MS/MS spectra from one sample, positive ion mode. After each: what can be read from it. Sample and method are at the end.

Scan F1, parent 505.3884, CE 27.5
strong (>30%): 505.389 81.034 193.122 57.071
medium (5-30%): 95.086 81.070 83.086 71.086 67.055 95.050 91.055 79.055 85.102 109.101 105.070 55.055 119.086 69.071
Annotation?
Composition C31H53O5+; not identified further.
Fragment ions: 505.389 precursor | 193.122 C12H17O2+ | 119.086 C9H11+ | 109.101 C8H13+ | 105.070 C8H9+ | 95.086 C7H11+ | 95.050 C6H7O+ | 91.055 C7H7+ | 85.102 C6H13+ | 83.086 C6H11+ | 81.070 C6H9+ | 81.034 C5H5O+ | 79.055 C6H7+ | 71.086 C5H11+ | 69.071 C5H9+ | 67.055 C5H7+ | 57.071 C4H9+ | 55.055 C4H7+

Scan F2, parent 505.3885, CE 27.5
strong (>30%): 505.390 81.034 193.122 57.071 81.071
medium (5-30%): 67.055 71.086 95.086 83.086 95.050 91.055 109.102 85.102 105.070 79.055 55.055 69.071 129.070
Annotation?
Composition C31H53O5+; not identified further.
Fragment ions: 505.390 precursor | 193.122 C12H17O2+ | 129.070 C10H9+ | 109.102 C8H13+ | 105.070 C8H9+ | 95.086 C7H11+ | 95.050 C6H7O+ | 91.055 C7H7+ | 85.102 C6H13+ | 83.086 C6H11+ | 81.071 C6H9+ | 81.034 C5H5O+ | 79.055 C6H7+ | 71.086 C5H11+ | 69.071 C5H9+ | 67.055 C5H7+ | 57.071 C4H9+ | 55.055 C4H7+

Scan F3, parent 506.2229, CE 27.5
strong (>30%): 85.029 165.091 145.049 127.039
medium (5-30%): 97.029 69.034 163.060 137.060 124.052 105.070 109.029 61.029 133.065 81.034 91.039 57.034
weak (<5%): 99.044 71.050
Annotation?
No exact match. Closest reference: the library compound, C=CCc1ccc(OC2OC(COC3OC(CO)C(O)C(O)C3O)C(O)C(O)C2O)c(O)c1 ([M+NH4]+ 492.2076), shifted by +14.0157 (+CH2). 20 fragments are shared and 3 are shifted. That gives C22H32O12 ([M+NH4]+). Probably one more CH2 (methylated form or homolog); the site is not known. The scaffold is a hypothesis.
Fragment ions: 165.091 C10H13O2+ | 163.060 C6H11O5+ | 145.049 C6H9O4+ | 137.060 C8H9O2+ | 133.065 C9H9O+ | 127.039 C6H7O3+ | 124.052 C7H8O2+• | 109.029 C6H5O2+ | 105.070 C8H9+ | 99.044 C5H7O2+ | 97.029 C5H5O2+ | 91.039 C3H7O3+ | 85.029 C4H5O2+ | 81.034 C5H5O+ | 71.050 C4H7O+ | 69.034 C4H5O+ | 61.029 C2H5O2+ | 57.034 C3H5O+

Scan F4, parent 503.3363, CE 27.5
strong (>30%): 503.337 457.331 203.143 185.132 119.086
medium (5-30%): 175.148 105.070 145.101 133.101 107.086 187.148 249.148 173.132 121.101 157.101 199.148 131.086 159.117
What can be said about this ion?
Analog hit: Asiatic Acid | CC1CCC2(C(=O)O)CCC3(C)C(=CCC4C5(C)CC(O)C(O)C(C)(CO)C5CCC43C)C2C1C | [M+H-H2O]+ | delta +31.9898 | +O2. (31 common, 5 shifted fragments) Ion formula C30H47O6+. The scaffold is a hypothesis.
Fragment ions: 503.337 precursor | 457.331 C29H45O4+ (loss of CH2O2) | 199.148 C15H19+ | 187.148 C14H19+ | 175.148 C13H19+ | 173.132 C13H17+ | 159.117 C12H15+ | 157.101 C12H13+ | 145.101 C11H13+ | 133.101 C10H13+ | 131.086 C10H11+ | 121.101 C9H13+ | 119.086 C9H11+ | 107.086 C8H11+ | 105.070 C8H9+

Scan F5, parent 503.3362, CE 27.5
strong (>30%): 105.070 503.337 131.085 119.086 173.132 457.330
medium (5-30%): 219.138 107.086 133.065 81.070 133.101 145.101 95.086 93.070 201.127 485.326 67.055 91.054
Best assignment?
Composition C30H47O6+; not identified further.
Fragment ions: 503.337 precursor | 485.326 C30H45O5+ (loss of H2O) | 457.330 C29H45O4+ (loss of CH2O2) | 219.138 C14H19O2+ | 201.127 C14H17O+ | 173.132 C13H17+ | 145.101 C11H13+ | 133.101 C10H13+ | 133.065 C9H9O+ | 131.085 C10H11+ | 119.086 C9H11+ | 107.086 C8H11+ | 105.070 C8H9+ | 95.086 C7H11+ | 93.070 C7H9+ | 91.054 C7H7+ | 81.070 C6H9+ | 67.055 C5H7+

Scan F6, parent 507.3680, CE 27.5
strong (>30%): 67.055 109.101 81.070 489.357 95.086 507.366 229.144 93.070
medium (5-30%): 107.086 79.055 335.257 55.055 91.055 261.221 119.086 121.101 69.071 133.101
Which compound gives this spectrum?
Composition C30H51O6+; not identified further.
Fragment ions: 507.366 precursor | 489.357 C30H49O5+ (loss of H2O) | 335.257 C21H35O3+ | 261.221 C18H29O+ | 229.144 C12H21O4+ | 133.101 C10H13+ | 121.101 C9H13+ | 119.086 C9H11+ | 109.101 C8H13+ | 107.086 C8H11+ | 95.086 C7H11+ | 93.070 C7H9+ | 91.055 C7H7+ | 81.070 C6H9+ | 79.055 C6H7+ | 69.071 C5H9+ | 67.055 C5H7+ | 55.055 C4H7+

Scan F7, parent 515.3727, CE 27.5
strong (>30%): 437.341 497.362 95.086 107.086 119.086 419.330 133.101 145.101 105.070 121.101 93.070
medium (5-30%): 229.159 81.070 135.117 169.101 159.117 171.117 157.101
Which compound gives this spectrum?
Ion C32H51O5+, likely [M+H]+ of C32H50O5; structure open. Likely class: Prenol lipids.
Fragment ions: 497.362 C32H49O4+ (loss of H2O) | 437.341 C30H45O2+ (loss of C2H6O3) | 419.330 C30H43O+ (loss of C2H8O4) | 229.159 C16H21O+ | 171.117 C13H15+ | 169.101 C13H13+ | 159.117 C12H15+ | 157.101 C12H13+ | 145.101 C11H13+ | 135.117 C10H15+ | 133.101 C10H13+ | 121.101 C9H13+ | 119.086 C9H11+ | 107.086 C8H11+ | 105.070 C8H9+ | 95.086 C7H11+ | 93.070 C7H9+ | 81.070 C6H9+

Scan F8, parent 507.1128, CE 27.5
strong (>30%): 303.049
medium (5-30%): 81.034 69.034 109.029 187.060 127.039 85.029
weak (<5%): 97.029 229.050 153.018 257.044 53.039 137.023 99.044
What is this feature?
Level 2: Quercetin-3-O-glucosyl-6''-acetate | C23H22O13 | [M+H]+ | CC(=O)OCC1OC(Oc2c(-c3ccc(O)c(O)c3)oc3cc(O)cc(O)c3c2=O)C(O)C(O)C1O Stereochemistry is not determined.
Fragment ions: 303.049 C15H11O7+ | 257.044 C14H9O5+ | 229.050 C13H9O4+ | 187.060 C8H11O5+ | 153.018 C7H5O4+ | 137.023 C7H5O3+ | 127.039 C6H7O3+ | 109.029 C6H5O2+ | 99.044 C5H7O2+ | 97.029 C5H5O2+ | 85.029 C4H5O2+ | 81.034 C5H5O+ | 69.034 C4H5O+ | 53.039 C4H5+

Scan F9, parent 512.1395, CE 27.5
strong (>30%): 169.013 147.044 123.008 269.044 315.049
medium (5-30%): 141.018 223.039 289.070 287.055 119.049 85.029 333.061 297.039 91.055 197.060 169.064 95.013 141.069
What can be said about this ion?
Ion C22H26NO13+, likely [M+NH4]+ of C22H22O13; structure open.
Fragment ions: 333.061 C16H13O8+ | 315.049 C16H11O7+ | 289.070 C15H13O6+ | 287.055 C15H11O6+ | 269.044 C15H9O5+ | 197.060 C13H9O2+ | 169.013 C7H5O5+ | 147.044 C9H7O2+ | 141.069 C11H9+ | 141.018 C6H5O4+ | 119.049 C8H7O+ | 95.013 C5H3O2+ | 91.055 C7H7+ | 85.029 C4H5O2+

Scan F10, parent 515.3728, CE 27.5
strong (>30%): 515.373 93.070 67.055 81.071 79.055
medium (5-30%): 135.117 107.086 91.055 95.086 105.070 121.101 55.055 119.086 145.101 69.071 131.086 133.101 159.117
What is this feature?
Composition C32H51O5+; not identified further.
Fragment ions: 515.373 precursor | 159.117 C12H15+ | 145.101 C11H13+ | 135.117 C10H15+ | 133.101 C10H13+ | 131.086 C10H11+ | 121.101 C9H13+ | 119.086 C9H11+ | 107.086 C8H11+ | 105.070 C8H9+ | 95.086 C7H11+ | 93.070 C7H9+ | 91.055 C7H7+ | 81.071 C6H9+ | 79.055 C6H7+ | 69.071 C5H9+ | 67.055 C5H7+ | 55.055 C4H7+

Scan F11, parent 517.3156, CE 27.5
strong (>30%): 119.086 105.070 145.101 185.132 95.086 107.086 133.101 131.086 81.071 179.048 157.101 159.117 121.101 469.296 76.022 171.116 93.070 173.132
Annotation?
Formula C30H44O7 ([M+H]+), rings plus double bonds: 9. No structure assigned.
Fragment ions: 469.296 C29H41O5+ (loss of CH4O2) | 185.132 C14H17+ | 179.048 C13H7O+ | 173.132 C13H17+ | 171.116 C13H15+ | 159.117 C12H15+ | 157.101 C12H13+ | 145.101 C11H13+ | 133.101 C10H13+ | 131.086 C10H11+ | 121.101 C9H13+ | 119.086 C9H11+ | 107.086 C8H11+ | 105.070 C8H9+ | 95.086 C7H11+ | 93.070 C7H9+ | 81.071 C6H9+

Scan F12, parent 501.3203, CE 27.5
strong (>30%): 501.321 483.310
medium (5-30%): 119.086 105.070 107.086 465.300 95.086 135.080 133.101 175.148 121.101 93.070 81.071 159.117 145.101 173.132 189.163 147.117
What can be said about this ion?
Level 3: related to the [M+H]+ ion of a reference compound, CC1(C(=O)O)CCC2(C)CCC3(C)C(=C2C1)CC(=O)C1C2(C)CCC(=O)C(C)(C)C2CCC13C, with +O2 (+31.9898 Da). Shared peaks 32, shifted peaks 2. So [M+H]+ of C30H44O6. The formula is firmer than the structure.
Fragment ions: 501.321 precursor | 483.310 C30H43O5+ (loss of H2O) | 189.163 C14H21+ | 175.148 C13H19+ | 173.132 C13H17+ | 159.117 C12H15+ | 147.117 C11H15+ | 145.101 C11H13+ | 135.080 C9H11O+ | 133.101 C10H13+ | 121.101 C9H13+ | 119.086 C9H11+ | 107.086 C8H11+ | 105.070 C8H9+ | 95.086 C7H11+ | 93.070 C7H9+ | 81.071 C6H9+

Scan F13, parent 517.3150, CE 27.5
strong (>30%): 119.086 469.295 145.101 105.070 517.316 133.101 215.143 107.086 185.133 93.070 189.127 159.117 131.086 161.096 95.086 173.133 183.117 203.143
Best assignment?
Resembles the [M+H]+ spectrum of Platicodigenin (CC1(C)CCC2(C(=O)O)C(O)CC3(C)C(=CCC4C5(C)CC(O)C(O)C(CO)(CO)C5CCC43C)C2C1, m/z 521.3473); the precursor differs by -H4. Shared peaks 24, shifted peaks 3. That gives C30H44O7 ([M+H]+). The link is tentative.
Fragment ions: 517.316 precursor | 203.143 C14H19O+ | 185.133 C14H17+ | 183.117 C14H15+ | 173.133 C13H17+ | 159.117 C12H15+ | 145.101 C11H13+ | 133.101 C10H13+ | 131.086 C10H11+ | 119.086 C9H11+ | 107.086 C8H11+ | 105.070 C8H9+ | 95.086 C7H11+ | 93.070 C7H9+

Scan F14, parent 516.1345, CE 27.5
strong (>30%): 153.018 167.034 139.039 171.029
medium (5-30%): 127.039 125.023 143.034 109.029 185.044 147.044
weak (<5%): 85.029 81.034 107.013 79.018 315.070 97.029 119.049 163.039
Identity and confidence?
Ion C21H26NO14+, likely [M+NH4]+ of C21H22O14; structure open.
Fragment ions: 185.044 C8H9O5+ | 171.029 C7H7O5+ | 167.034 C8H7O4+ | 153.018 C7H5O4+ | 147.044 C9H7O2+ | 143.034 C6H7O4+ | 139.039 C7H7O3+ | 127.039 C6H7O3+ | 125.023 C6H5O3+ | 109.029 C6H5O2+ | 85.029 C4H5O2+

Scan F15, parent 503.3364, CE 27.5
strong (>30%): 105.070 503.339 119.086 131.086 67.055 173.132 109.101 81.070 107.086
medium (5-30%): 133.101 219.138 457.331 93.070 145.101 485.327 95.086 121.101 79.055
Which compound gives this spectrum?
Composition C30H47O6+; not identified further.
Fragment ions: 503.339 precursor | 485.327 C30H45O5+ (loss of H2O) | 457.331 C29H45O4+ (loss of CH2O2) | 219.138 C14H19O2+ | 173.132 C13H17+ | 145.101 C11H13+ | 133.101 C10H13+ | 131.086 C10H11+ | 121.101 C9H13+ | 119.086 C9H11+ | 109.101 C8H13+ | 107.086 C8H11+ | 105.070 C8H9+ | 95.086 C7H11+ | 93.070 C7H9+ | 81.070 C6H9+ | 79.055 C6H7+ | 67.055 C5H7+

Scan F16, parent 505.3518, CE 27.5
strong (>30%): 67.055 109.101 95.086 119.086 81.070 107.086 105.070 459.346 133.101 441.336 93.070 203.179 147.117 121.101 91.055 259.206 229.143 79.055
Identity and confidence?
Composition C30H49O6+; not identified further.
Fragment ions: 459.346 C29H47O4+ (loss of CH2O2) | 441.336 C29H45O3+ (loss of CH2O2 + H2O) | 259.206 C18H27O+ | 229.143 C12H21O4+ | 203.179 C15H23+ | 147.117 C11H15+ | 133.101 C10H13+ | 121.101 C9H13+ | 119.086 C9H11+ | 109.101 C8H13+ | 107.086 C8H11+ | 105.070 C8H9+ | 95.086 C7H11+ | 93.070 C7H9+ | 91.055 C7H7+ | 81.070 C6H9+ | 79.055 C6H7+ | 67.055 C5H7+

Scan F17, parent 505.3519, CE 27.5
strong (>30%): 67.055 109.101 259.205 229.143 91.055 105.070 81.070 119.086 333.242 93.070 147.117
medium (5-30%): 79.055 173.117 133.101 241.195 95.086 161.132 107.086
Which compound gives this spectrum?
Composition C30H49O6+; not identified further.
Fragment ions: 333.242 C21H33O3+ | 259.205 C18H27O+ | 241.195 C18H25+ | 229.143 C12H21O4+ | 173.117 C9H17O3+ | 161.132 C12H17+ | 147.117 C11H15+ | 133.101 C10H13+ | 119.086 C9H11+ | 109.101 C8H13+ | 107.086 C8H11+ | 105.070 C8H9+ | 95.086 C7H11+ | 93.070 C7H9+ | 91.055 C7H7+ | 81.070 C6H9+ | 79.055 C6H7+ | 67.055 C5H7+

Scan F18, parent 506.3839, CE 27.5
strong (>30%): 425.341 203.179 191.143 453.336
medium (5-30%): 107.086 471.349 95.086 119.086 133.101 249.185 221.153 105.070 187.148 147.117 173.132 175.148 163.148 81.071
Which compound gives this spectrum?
Composition C30H52NO5+; not identified further. Likely class: Prenol lipids.
Fragment ions: 453.336 C30H45O3+ (loss of 2 H2O + NH3) | 425.341 C29H45O2+ (loss of CH7NO3) | 249.185 C16H25O2+ | 221.153 C14H21O2+ | 203.179 C15H23+ | 191.143 C13H19O+ | 187.148 C14H19+ | 175.148 C13H19+ | 173.132 C13H17+ | 163.148 C12H19+ | 147.117 C11H15+ | 133.101 C10H13+ | 119.086 C9H11+ | 107.086 C8H11+ | 105.070 C8H9+ | 95.086 C7H11+ | 81.071 C6H9+

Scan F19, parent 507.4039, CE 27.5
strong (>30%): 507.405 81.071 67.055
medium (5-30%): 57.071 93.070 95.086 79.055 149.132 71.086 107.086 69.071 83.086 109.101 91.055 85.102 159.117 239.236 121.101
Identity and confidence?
Best ion formula, uncertain: C31H55O5+.
Fragment ions: 507.405 precursor | 239.236 C16H31O+ | 159.117 C12H15+ | 149.132 C11H17+ | 121.101 C9H13+ | 109.101 C8H13+ | 107.086 C8H11+ | 95.086 C7H11+ | 93.070 C7H9+ | 91.055 C7H7+ | 85.102 C6H13+ | 83.086 C6H11+ | 81.071 C6H9+ | 79.055 C6H7+ | 71.086 C5H11+ | 69.071 C5H9+ | 67.055 C5H7+ | 57.071 C4H9+

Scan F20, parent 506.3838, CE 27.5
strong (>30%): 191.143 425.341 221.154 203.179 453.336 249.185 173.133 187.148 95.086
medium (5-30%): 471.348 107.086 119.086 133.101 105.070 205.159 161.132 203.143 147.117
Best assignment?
Composition C30H52NO5+; not identified further. Likely class: Prenol lipids.
Fragment ions: 471.348 C30H47O4+ (loss of H2O + NH3) | 453.336 C30H45O3+ (loss of 2 H2O + NH3) | 425.341 C29H45O2+ (loss of CH7NO3) | 249.185 C16H25O2+ | 221.154 C14H21O2+ | 205.159 C14H21O+ | 203.179 C15H23+ | 203.143 C14H19O+ | 191.143 C13H19O+ | 187.148 C14H19+ | 173.133 C13H17+ | 161.132 C12H17+ | 147.117 C11H15+ | 133.101 C10H13+ | 119.086 C9H11+ | 107.086 C8H11+ | 105.070 C8H9+ | 95.086 C7H11+

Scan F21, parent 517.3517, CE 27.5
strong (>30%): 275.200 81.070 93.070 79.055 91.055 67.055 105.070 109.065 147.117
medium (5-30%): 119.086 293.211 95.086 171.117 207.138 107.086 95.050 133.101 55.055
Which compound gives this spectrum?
Composition C31H49O6+; not identified further.
Fragment ions: 293.211 C18H29O3+ | 275.200 C18H27O2+ | 207.138 C13H19O2+ | 171.117 C13H15+ | 147.117 C11H15+ | 133.101 C10H13+ | 119.086 C9H11+ | 109.065 C7H9O+ | 107.086 C8H11+ | 105.070 C8H9+ | 95.086 C7H11+ | 95.050 C6H7O+ | 93.070 C7H9+ | 91.055 C7H7+ | 81.070 C6H9+ | 79.055 C6H7+ | 67.055 C5H7+ | 55.055 C4H7+

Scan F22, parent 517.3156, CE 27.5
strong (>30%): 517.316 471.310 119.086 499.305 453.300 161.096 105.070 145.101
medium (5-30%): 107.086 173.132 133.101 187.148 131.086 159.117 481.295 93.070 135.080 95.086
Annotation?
Ion C30H45O7+, likely [M+H]+ of C30H44O7; structure open.
Fragment ions: 517.316 precursor | 499.305 C30H43O6+ (loss of H2O) | 481.295 C30H41O5+ (loss of 2 H2O) | 471.310 C29H43O5+ (loss of CH2O2) | 453.300 C29H41O4+ (loss of CH2O2 + H2O) | 187.148 C14H19+ | 173.132 C13H17+ | 161.096 C11H13O+ | 159.117 C12H15+ | 145.101 C11H13+ | 135.080 C9H11O+ | 133.101 C10H13+ | 131.086 C10H11+ | 119.086 C9H11+ | 107.086 C8H11+ | 105.070 C8H9+ | 95.086 C7H11+ | 93.070 C7H9+

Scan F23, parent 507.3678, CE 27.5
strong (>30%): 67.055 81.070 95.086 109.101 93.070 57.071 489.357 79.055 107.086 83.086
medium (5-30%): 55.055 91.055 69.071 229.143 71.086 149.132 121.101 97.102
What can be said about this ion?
Composition C30H51O6+; not identified further.
Fragment ions: 489.357 C30H49O5+ (loss of H2O) | 229.143 C12H21O4+ | 149.132 C11H17+ | 121.101 C9H13+ | 109.101 C8H13+ | 107.086 C8H11+ | 97.102 C7H13+ | 95.086 C7H11+ | 93.070 C7H9+ | 91.055 C7H7+ | 83.086 C6H11+ | 81.070 C6H9+ | 79.055 C6H7+ | 71.086 C5H11+ | 69.071 C5H9+ | 67.055 C5H7+ | 57.071 C4H9+ | 55.055 C4H7+

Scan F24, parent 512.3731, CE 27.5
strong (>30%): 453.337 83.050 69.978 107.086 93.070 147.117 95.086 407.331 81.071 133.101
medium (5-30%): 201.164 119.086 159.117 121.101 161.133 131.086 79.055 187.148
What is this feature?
Composition C32H50NO4+; not identified further. Likely class: Prenol lipids.
Fragment ions: 453.337 C30H45O3+ (loss of C2H5NO) | 407.331 C29H43O+ | 201.164 C15H21+ | 187.148 C14H19+ | 161.133 C12H17+ | 159.117 C12H15+ | 147.117 C11H15+ | 133.101 C10H13+ | 131.086 C10H11+ | 121.101 C9H13+ | 119.086 C9H11+ | 107.086 C8H11+ | 95.086 C7H11+ | 93.070 C7H9+ | 83.050 C5H7O+ | 81.071 C6H9+ | 79.055 C6H7+

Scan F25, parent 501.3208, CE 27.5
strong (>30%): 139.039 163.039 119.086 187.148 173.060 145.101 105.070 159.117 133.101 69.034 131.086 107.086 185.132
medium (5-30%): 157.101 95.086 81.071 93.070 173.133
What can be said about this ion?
Ion C30H45O6+, likely [M+H]+ of C30H44O6; structure open.
Fragment ions: 187.148 C14H19+ | 185.132 C14H17+ | 173.133 C13H17+ | 173.060 C11H9O2+ | 163.039 C9H7O3+ | 159.117 C12H15+ | 157.101 C12H13+ | 145.101 C11H13+ | 139.039 C7H7O3+ | 133.101 C10H13+ | 131.086 C10H11+ | 119.086 C9H11+ | 107.086 C8H11+ | 105.070 C8H9+ | 95.086 C7H11+ | 93.070 C7H9+ | 81.071 C6H9+ | 69.034 C4H5O+

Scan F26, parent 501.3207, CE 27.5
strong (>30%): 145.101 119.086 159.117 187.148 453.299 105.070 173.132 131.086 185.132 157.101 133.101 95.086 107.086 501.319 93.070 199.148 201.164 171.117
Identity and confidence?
Level 3: related to the [M+H-H2O]+ ion of 9-acetyl-17-hydroxy-10,14-dimethyl-20-oxahexacyclo[11.9.0.0<2,10>.0<4,9>.0<14, 19>.0<19,21>]docosane, CC(=O)C12CCCCC1CC1C3CC4OC45CC(O)CCC5(C)C3CCC12C, with +C5H8O4 (+132.0423 Da). (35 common, 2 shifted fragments) That gives C30H45O6+. The scaffold is a hypothesis.
Fragment ions: 501.319 precursor | 201.164 C15H21+ | 199.148 C15H19+ | 187.148 C14H19+ | 185.132 C14H17+ | 173.132 C13H17+ | 171.117 C13H15+ | 159.117 C12H15+ | 157.101 C12H13+ | 145.101 C11H13+ | 133.101 C10H13+ | 131.086 C10H11+ | 119.086 C9H11+ | 107.086 C8H11+ | 105.070 C8H9+ | 95.086 C7H11+ | 93.070 C7H9+

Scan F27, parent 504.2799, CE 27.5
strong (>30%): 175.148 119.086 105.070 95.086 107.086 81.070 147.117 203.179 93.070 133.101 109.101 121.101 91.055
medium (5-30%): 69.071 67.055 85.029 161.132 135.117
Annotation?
Ion C24H42NO10+, likely [M+NH4]+ of C24H38O10; structure open.
Fragment ions: 203.179 C15H23+ | 175.148 C13H19+ | 161.132 C12H17+ | 147.117 C11H15+ | 135.117 C10H15+ | 133.101 C10H13+ | 121.101 C9H13+ | 119.086 C9H11+ | 109.101 C8H13+ | 107.086 C8H11+ | 105.070 C8H9+ | 95.086 C7H11+ | 93.070 C7H9+ | 91.055 C7H7+ | 85.029 C4H5O2+ | 81.070 C6H9+ | 69.071 C5H9+ | 67.055 C5H7+

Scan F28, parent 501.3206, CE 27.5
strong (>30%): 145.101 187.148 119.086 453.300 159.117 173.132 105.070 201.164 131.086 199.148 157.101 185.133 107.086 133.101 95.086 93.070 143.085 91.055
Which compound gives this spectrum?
Composition C30H45O6+; not identified further.
Fragment ions: 453.300 C29H41O4+ (loss of CH4O2) | 201.164 C15H21+ | 199.148 C15H19+ | 187.148 C14H19+ | 185.133 C14H17+ | 173.132 C13H17+ | 159.117 C12H15+ | 157.101 C12H13+ | 145.101 C11H13+ | 143.085 C11H11+ | 133.101 C10H13+ | 131.086 C10H11+ | 119.086 C9H11+ | 107.086 C8H11+ | 105.070 C8H9+ | 95.086 C7H11+ | 93.070 C7H9+ | 91.055 C7H7+

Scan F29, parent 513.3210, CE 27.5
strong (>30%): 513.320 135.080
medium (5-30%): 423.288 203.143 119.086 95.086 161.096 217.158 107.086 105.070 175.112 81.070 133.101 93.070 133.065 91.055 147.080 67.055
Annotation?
Best ion formula, uncertain: C31H45O6+.
Fragment ions: 513.320 precursor | 423.288 C28H39O3+ (loss of C3H6O3) | 217.158 C15H21O+ | 203.143 C14H19O+ | 175.112 C12H15O+ | 161.096 C11H13O+ | 147.080 C10H11O+ | 135.080 C9H11O+ | 133.101 C10H13+ | 133.065 C9H9O+ | 119.086 C9H11+ | 107.086 C8H11+ | 105.070 C8H9+ | 95.086 C7H11+ | 93.070 C7H9+ | 91.055 C7H7+ | 81.070 C6H9+ | 67.055 C5H7+
